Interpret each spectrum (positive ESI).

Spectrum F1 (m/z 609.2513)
major (over 25%)	609.2509 [C28H42NaO13+ precursor]	549.2324 [C26H38NaO11+ (loss of C2H4O2)]	489.2082	550.2339
minor (up to 25%)	227.1406 [C14H20NaO+]	143.0868 [C11H11+]	429.1925 [C22H30NaO7+]	369.1654 [C20H26NaO5+]	387.1674	261.1086 [C13H18NaO4+]	169.0987	607.3636	309.1480	490.2104
ID: Ion C28H42NaO13+, likely [M+Na]+ of C28H42O13; structure open. Elutes at 315 s.

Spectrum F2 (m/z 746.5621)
major (over 25%)	133.0857 [C6H13O3+]	746.5628 [C37H80NO13+ precursor]	177.1121 [C8H17O4+]	89.0604 [C4H9O2+]	729.5340 [C37H77O13+ (loss of NH3)]
minor (up to 25%)	730.5413	221.1384 [C10H21O5+]	127.1481 [C9H19+]	183.2105 [C13H27+]	271.2620 [C17H35O2+]	547.3328 [C24H51O13+]	315.2900 [C19H39O3+]	134.0904	131.0704 [C6H11O3+]
ID: Ion C37H80NO13+, likely [M+NH4]+ of C37H76O13; structure open. Likely class: Organooxygen compounds. Elutes at 436 s.
Possible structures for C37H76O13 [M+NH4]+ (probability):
CCCCCCCCCCCCCOCCOCCOCCOCCOCCOCCOCCOCCOCCOCCOCCOCCO: 0.34
CC(C)CCCCCCCCCCOCCOCCOCCOCCOCCOCCOCCOCCOCCOCCOCCOCCO: 0.06
something else: 0.60

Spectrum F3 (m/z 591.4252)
major (over 25%)	411.3614 [C29H47O+]	589.4299	412.3648
minor (up to 25%)	413.3688	429.3722	591.4323 [C35H59O7+ precursor]	393.3500
ID: Ion C35H59O7+, likely [M+H]+ of C35H58O7; structure open. Elutes at 477 s.
Possible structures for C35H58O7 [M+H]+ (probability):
CCC(CCC(C)C1CCC2C3C(=O)C=C4CC(OC5OC(CO)C(O)C(O)C5O)CCC4(C)C3CCC12C)C(C)C: 0.47
something else: 0.53

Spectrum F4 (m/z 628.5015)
major (over 25%)	133.0855 [C6H13O3+]	89.0590 [C4H9O2+]	177.1119 [C8H17O4+]	625.0344	611.4675 [C32H67O10+ (loss of NH3)]	628.5017 [C32H70NO10+ precursor]
minor (up to 25%)	325.2001 [C18H29O5+]	197.2266 [C14H29+]	626.4019	337.1038	625.4258	415.2505 [C18H39O10+]	85.1002 [C6H13+]
ID: Ion C32H70NO10+, likely [M+NH4]+ of C32H66O10; structure open. Likely class: Organooxygen compounds. Elutes at 481 s.
Possible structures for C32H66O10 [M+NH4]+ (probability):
CCCCCCCCCCCCCCOCCOCCOCCOCCOCCOCCOCCOCCOCCO: 0.49
something else: 0.51

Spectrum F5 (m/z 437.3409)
major (over 25%)	437.3412 [C30H45O2+ precursor]
minor (up to 25%)	287.2361 [C20H31O+]	177.1630 [C13H21+]	235.1686 [C15H23O2+]	135.1155 [C10H15+]	133.0991	149.0980 [C10H13O+]	423.3648	189.1603	137.1298	147.1148	191.1784 [C14H23+]	233.1881 [C16H25O+]	149.1294
ID: The ion is C30H45O2+. Elutes at 533 s.

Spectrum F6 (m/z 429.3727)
major (over 25%)	429.3724 [C29H49O2+ precursor]
minor (up to 25%)	411.3619 [C29H47O+ (loss of H2O)]	175.1113 [C12H15O+]	393.3487 [C29H45+ (loss of 2 H2O)]	412.3690	147.1155 [C11H15+]	157.1001 [C12H13+]	159.1167 [C12H15+]	213.1612	133.0992	145.1017 [C11H13+]	135.1178 [C10H15+]	189.1276 [C13H17O+]	109.1031 [C8H13+]
ID: Ion C29H49O2+, likely [M+H]+ of C29H48O2; structure open. Likely class: Steroids and steroid derivatives. Elutes at 563 s.
Possible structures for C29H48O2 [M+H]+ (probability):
CCC(CCC(C)C1CCC2C3C(=O)C=C4CC(O)CCC4(C)C3CCC12C)C(C)C: 0.24
6alpha-hydroxystigmast-4-en-3-one, CCC(CCC(C)C1CCC2C3CC(O)C4=CC(=O)CCC4(C)C3CCC12C)C(C)C: 0.10
CCC(CCC(C)C1CCC2C3C(C=O)=C4CC(O)CCC4(C)C3CCC12C)C(C)C: 0.05
something else: 0.61

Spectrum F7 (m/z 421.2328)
major (over 25%)	421.2302 [C18H39NaO7P+ precursor]	321.1431 [C12H27NaO6P+]	146.9818 [C2H5NaO4P+]	221.0558
minor (up to 25%)	203.0434 [C6H13NaO4P+]	180.9891	222.0512	141.0869	152.9938	162.9751 [C2H5NaO5P+]	419.2616	322.1526	120.9710
ID: Ion C18H39NaO7P+, likely [M+Na]+ of C18H39O7P; structure open. Likely class: Organic phosphoric acids and derivatives. Elutes at 721 s.

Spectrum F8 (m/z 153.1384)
major (over 25%)	153.1385 [C9H17N2+ precursor]
minor (up to 25%)	125.1066 [C7H13N2+ (loss of C2H4)]	111.0917 [C6H11N2+ (loss of C3H6)]	137.0960	96.0805 [C6H10N+ (loss of C3H7N)]	95.0612 [C5H7N2+ (loss of C4H10)]	109.0639	123.0803	151.1226	110.0855	136.0929	94.0677	135.0884	151.1020
ID: The ion is C9H17N2+. Elutes at 731 s.

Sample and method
Sample origin: Homo sapiens
Mass spectrometer: maXis
Preparation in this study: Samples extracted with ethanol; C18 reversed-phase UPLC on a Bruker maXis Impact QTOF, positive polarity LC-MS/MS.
Method: C18 RP-UPLC maXis Impact positive mode
Material: skin swab
Clinical group: healthy late preterm infant
Keywords: SEED, untargeted metabolomics, skin, fecal, oral
